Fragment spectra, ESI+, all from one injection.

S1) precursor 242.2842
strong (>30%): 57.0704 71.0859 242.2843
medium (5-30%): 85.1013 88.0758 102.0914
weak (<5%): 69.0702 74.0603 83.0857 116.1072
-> Composition C16H36N+; not identified further. Likely class: Organonitrogen compounds. Eluted at 331 s.

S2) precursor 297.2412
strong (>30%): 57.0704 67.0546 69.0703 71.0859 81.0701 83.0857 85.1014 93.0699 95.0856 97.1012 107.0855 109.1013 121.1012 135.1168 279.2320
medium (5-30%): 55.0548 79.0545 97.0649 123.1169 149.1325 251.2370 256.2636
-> Peaks explained: 279.2320 C18H31O2+, 109.1013 C8H13+, 95.0856 C7H11+, 81.0701 C6H9+. Composition C18H33O3+; not identified further. Eluted at 332 s.

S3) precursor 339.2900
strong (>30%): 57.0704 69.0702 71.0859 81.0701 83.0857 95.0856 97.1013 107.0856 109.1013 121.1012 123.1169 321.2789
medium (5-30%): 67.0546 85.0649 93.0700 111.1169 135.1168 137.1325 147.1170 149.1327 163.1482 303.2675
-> Fragments: 321.2789 C21H37O2+, 109.1013 C8H13+, 95.0856 C7H11+, 81.0701 C6H9+, 71.0859 C5H11+, 57.0704 C4H9+. Composition C21H39O3+; not identified further. Likely class: Fatty Acyls. Eluted at 333 s.

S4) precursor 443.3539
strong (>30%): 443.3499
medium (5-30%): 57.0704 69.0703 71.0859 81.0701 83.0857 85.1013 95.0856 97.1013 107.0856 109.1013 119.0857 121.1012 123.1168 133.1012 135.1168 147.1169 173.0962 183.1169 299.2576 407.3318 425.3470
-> Fragment formulas: 109.1013 C8H13+, 95.0856 C7H11+, 81.0701 C6H9+. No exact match. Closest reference: Ergosterol peroxide, CC(C)C(C)C=CC(C)C1CCC2C1(C)CCC1C23C=CC2(CC(O)CCC12C)OO3 ([M+H]+ 429.3363), shifted by +14.0157 (+CH2). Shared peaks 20, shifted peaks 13. That gives C29H46O3 ([M+H]+). The link is tentative. Eluted at 337 s.

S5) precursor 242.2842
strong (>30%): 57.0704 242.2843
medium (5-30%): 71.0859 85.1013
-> Assigned ions: 85.1013 C6H13+, 71.0859 C5H11+, 57.0704 C4H9+. Composition C16H36N+; not identified further. Likely class: Organonitrogen compounds. Eluted at 342 s.

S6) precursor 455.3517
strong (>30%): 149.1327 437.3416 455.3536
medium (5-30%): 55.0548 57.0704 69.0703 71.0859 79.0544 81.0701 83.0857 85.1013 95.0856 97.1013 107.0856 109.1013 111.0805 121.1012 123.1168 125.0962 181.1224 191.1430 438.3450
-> Peaks explained: 437.3416 C30H45O2+, 149.1327 C11H17+, 95.0856 C7H11+. Composition C30H47O3+; not identified further. Eluted at 349 s.

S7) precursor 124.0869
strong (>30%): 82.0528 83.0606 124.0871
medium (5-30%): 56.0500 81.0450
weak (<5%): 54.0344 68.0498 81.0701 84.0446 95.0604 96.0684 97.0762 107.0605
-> Assigned ions: 107.0605 C6H7N2+, 97.0762 C5H9N2+, 83.0606 C4H7N2+, 81.0450 C4H5N2+, 56.0500 C3H6N+, 54.0344 C3H4N+. Composition C6H10N3+; not identified further. Eluted at 352 s.

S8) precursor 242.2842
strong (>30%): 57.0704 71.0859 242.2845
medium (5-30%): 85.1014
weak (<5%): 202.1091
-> Assigned ions: 71.0859 C5H11+, 57.0704 C4H9+. Composition C16H36N+; not identified further. Likely class: Organonitrogen compounds. Eluted at 353 s.

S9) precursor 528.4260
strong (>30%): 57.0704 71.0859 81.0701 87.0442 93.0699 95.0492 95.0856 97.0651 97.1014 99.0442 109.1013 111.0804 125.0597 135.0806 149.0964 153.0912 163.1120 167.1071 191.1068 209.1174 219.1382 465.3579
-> Main product ions: 209.1174 C12H17O3+, 191.1068 C12H15O2+, 167.1071 C10H15O2+, 109.1013 C8H13+, 95.0856 C7H11+, 81.0701 C6H9+. Tentative composition C30H58NO6+. Eluted at 353 s.

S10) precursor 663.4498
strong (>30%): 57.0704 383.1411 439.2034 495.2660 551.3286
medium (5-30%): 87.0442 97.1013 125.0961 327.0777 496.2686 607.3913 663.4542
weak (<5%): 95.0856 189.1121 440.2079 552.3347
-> Not annotated. Eluted at 358 s.

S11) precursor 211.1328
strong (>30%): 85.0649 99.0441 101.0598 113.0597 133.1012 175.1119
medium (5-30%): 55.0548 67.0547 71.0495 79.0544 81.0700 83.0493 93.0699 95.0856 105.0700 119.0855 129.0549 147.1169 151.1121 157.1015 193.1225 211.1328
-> Fragment formulas: 99.0441 C5H7O2+, 85.0649 C5H9O+. Composition C12H19O3+; not identified further. Eluted at 360 s.

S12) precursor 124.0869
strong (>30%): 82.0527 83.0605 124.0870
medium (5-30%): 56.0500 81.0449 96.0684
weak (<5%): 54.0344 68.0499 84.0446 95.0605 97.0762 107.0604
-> Main product ions: 83.0605 C4H7N2+, 81.0449 C4H5N2+, 56.0500 C3H6N+. Composition C6H10N3+; not identified further. Eluted at 363 s.

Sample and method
Source: Homo sapiens
Instrument: Q Exactive
This injection: extract: ethanol-water (9:1); method: C18 positive ESI, Q Exactive; material: nasal cavity; clinical group: healthy
Study: Amerindians UrbanizationGradient
MassIVE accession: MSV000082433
